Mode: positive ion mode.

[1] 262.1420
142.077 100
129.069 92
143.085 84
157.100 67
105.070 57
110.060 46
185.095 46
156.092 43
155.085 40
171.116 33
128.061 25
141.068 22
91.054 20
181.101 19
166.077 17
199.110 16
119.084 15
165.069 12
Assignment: The ion is best explained as C15H20NO3+. Elutes at 195 s.
Annotated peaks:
185.095 C13H13O+ (C2H7NO2 lost)
181.101 C14H13+ (CH7NO3 lost)
171.116 C13H15+ (C2H5NO3 lost)
166.077 C13H10+•
165.069 C13H9+ (C2H11NO3 lost)
156.092 C12H12+•
155.085 C12H11+ (C3H9NO3 lost)
143.085 C11H11+ (C4H9NO3 lost)
142.077 C11H10+•
129.069 C10H9+ (C5H11NO3 lost)
128.061 C10H8+•
119.084 C9H11+ (C6H9NO3 lost)
110.060 C6H8NO+ (C9H12O2 lost)
105.070 C8H9+ (C7H11NO3 lost)
91.054 C7H7+ (C8H13NO3 lost)

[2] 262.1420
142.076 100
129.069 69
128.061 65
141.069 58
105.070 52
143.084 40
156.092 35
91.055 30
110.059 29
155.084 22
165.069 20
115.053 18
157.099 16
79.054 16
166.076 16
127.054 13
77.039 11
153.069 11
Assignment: Level 4: C15H20NO3+. Elutes at 196 s.
Annotated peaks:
165.069 C13H9+ (C2H11NO3 lost)
153.069 C12H9+ (C3H11NO3 lost)
142.076 C11H10+•
141.069 C11H9+ (C4H11NO3 lost)
129.069 C10H9+ (C5H11NO3 lost)
128.061 C10H8+•
127.054 C10H7+ (C5H13NO3 lost)
115.053 C9H7+ (C6H13NO3 lost)
110.059 C6H8NO+ (C9H12O2 lost)
105.070 C8H9+ (C7H11NO3 lost)
91.055 C7H7+ (C8H13NO3 lost)
79.054 C6H7+ (C9H13NO3 lost)
77.039 C6H5+ (C9H15NO3 lost)

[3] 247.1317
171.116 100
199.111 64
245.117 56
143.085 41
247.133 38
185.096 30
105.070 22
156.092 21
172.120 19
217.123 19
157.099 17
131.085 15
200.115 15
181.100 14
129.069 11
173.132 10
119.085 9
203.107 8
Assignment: Ion formula C15H19O3+; adduct and structure open. Elutes at 216 s.
Annotated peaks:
247.133 C15H19O3+ (precursor)
217.123 C14H17O2+ (CH2O lost)
203.107 C13H15O2+ (C2H4O lost)
199.111 C14H15O+ (CH4O2 lost)
185.096 C13H13O+ (C2H6O2 lost)
181.100 C14H13+ (CH6O3 lost)
173.132 C13H17+ (C2H2O3 lost)
171.116 C13H15+ (C2H4O3 lost)
156.092 C12H12+•
143.085 C11H11+ (C4H8O3 lost)
131.085 C10H11+ (C5H8O3 lost)
129.069 C10H9+ (C5H10O3 lost)
119.085 C9H11+ (C6H8O3 lost)
105.070 C8H9+ (C7H10O3 lost)

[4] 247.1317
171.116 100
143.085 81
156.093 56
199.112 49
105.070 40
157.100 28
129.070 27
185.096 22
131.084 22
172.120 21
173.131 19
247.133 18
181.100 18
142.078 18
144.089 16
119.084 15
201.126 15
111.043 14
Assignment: Ion formula C15H19O3+; adduct and structure open. Elutes at 216 s.
Annotated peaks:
247.133 C15H19O3+ (precursor)
199.112 C14H15O+ (CH4O2 lost)
185.096 C13H13O+ (C2H6O2 lost)
181.100 C14H13+ (CH6O3 lost)
173.131 C13H17+ (C2H2O3 lost)
171.116 C13H15+ (C2H4O3 lost)
156.093 C12H12+•
143.085 C11H11+ (C4H8O3 lost)
142.078 C11H10+•
131.084 C10H11+ (C5H8O3 lost)
129.070 C10H9+ (C5H10O3 lost)
111.043 C6H7O2+ (C9H12O lost)
105.070 C8H9+ (C7H10O3 lost)

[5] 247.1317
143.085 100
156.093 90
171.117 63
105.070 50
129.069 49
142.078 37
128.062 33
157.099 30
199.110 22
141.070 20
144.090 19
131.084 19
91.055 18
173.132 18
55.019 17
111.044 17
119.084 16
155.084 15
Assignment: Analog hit: 8,8-dimethyl-1-methylidene-2-oxo-4a,6a,7,9-tetrahydro-4H-pentaleno[1,6a-c]pyran-5-carboxylic acid | C=C1C(=O)OCC2C(C(=O)O)=CC3CC(C)(C)CC132 | [M+H]+ | delta -15.9949 | -O. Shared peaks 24, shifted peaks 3. That gives C15H18O3 ([M+H]+). The scaffold is a hypothesis. Elutes at 216 s.
Annotated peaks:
199.110 C14H15O+ (CH4O2 lost)
173.132 C13H17+ (C2H2O3 lost)
171.117 C13H15+ (C2H4O3 lost)
156.093 C12H12+•
155.084 C12H11+ (C3H8O3 lost)
143.085 C11H11+ (C4H8O3 lost)
142.078 C11H10+•
141.070 C11H9+ (C4H10O3 lost)
131.084 C10H11+ (C5H8O3 lost)
129.069 C10H9+ (C5H10O3 lost)
128.062 C10H8+•
105.070 C8H9+ (C7H10O3 lost)
91.055 C7H7+ (C8H12O3 lost)

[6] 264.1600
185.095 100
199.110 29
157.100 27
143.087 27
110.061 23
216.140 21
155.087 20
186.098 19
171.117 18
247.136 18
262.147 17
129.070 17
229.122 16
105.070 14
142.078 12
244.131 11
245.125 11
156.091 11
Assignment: Ion formula C15H22NO3+; adduct and structure open. Elutes at 219 s.
Annotated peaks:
229.122 C15H17O2+ (H2O + NH3 lost)
185.095 C13H13O+ (C2H9NO2 lost)
171.117 C13H15+ (C2H7NO3 lost)
157.100 C12H13+ (C3H9NO3 lost)
143.087 C11H11+ (C4H11NO3 lost)
142.078 C11H10+•
129.070 C10H9+ (C5H13NO3 lost)
105.070 C8H9+ (C7H13NO3 lost)

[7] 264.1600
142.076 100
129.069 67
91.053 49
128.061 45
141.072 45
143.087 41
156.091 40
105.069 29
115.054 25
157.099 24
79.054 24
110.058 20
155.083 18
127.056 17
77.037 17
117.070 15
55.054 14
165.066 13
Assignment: Ion formula C15H22NO3+; adduct and structure open. Elutes at 220 s.
Annotated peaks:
143.087 C11H11+ (C4H11NO3 lost)
142.076 C11H10+•
129.069 C10H9+ (C5H13NO3 lost)
128.061 C10H8+•
117.070 C9H9+ (C6H13NO3 lost)
115.054 C9H7+ (C6H15NO3 lost)
105.069 C8H9+ (C7H13NO3 lost)
91.053 C7H7+ (C8H15NO3 lost)
79.054 C6H7+ (C9H15NO3 lost)
55.054 C4H7+

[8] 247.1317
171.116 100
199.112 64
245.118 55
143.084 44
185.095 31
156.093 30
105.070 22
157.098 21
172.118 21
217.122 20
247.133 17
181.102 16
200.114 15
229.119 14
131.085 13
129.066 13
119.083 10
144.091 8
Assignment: Ion formula C15H19O3+; adduct and structure open. Elutes at 225 s.
Annotated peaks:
247.133 C15H19O3+ (precursor)
217.122 C14H17O2+ (CH2O lost)
199.112 C14H15O+ (CH4O2 lost)
185.095 C13H13O+ (C2H6O2 lost)
181.102 C14H13+ (CH6O3 lost)
171.116 C13H15+ (C2H4O3 lost)
156.093 C12H12+•
143.084 C11H11+ (C4H8O3 lost)
131.085 C10H11+ (C5H8O3 lost)
105.070 C8H9+ (C7H10O3 lost)

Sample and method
Sample origin: Sarcandra glabra
Mass spectrometer: 6520B Q-TOF LC/MS
Preparation in this study: Purified compound standards analysed by LC-MS/MS on an Agilent 6520B Q-TOF in positive ion mode.
Sample metadata: run type: standard
Project: Lindenane sesquiterpenoids from Sarcandra glabra
